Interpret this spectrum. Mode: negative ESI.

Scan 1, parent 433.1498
dominant, >50% at m/z 179.071 [C10H11O3-],189.056 [C11H9O3-],231.066 [C13H11O4-],263.092 [C14H15O5-].
major, 20-50% at m/z 135.045 [C8H7O2-],163.077 [C10H11O2-],164.048 [C9H8O3-•],205.050 [C11H9O4-],219.103 [C13H15O3-],305.139 [C17H21O5-],371.149 [C21H23O6-].
minor, 5-20% at m/z 59.014 [C2H3O2-],71.014 [C3H3O2-],83.014 [C4H3O2-],85.030 [C4H5O2-],101.024 [C4H5O3-],119.035 [C4H7O4-],125.061 [C7H9O2-],161.024 [C9H5O3-],161.060 [C10H9O2-],162.032,173.025,174.033,188.048,190.027 [C10H6O4-•],201.113 [C10H17O4-],273.113 [C16H17O4-],339.124.
Identity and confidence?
Ion formula probably C22H25O9-. Estimated probability 0.88.
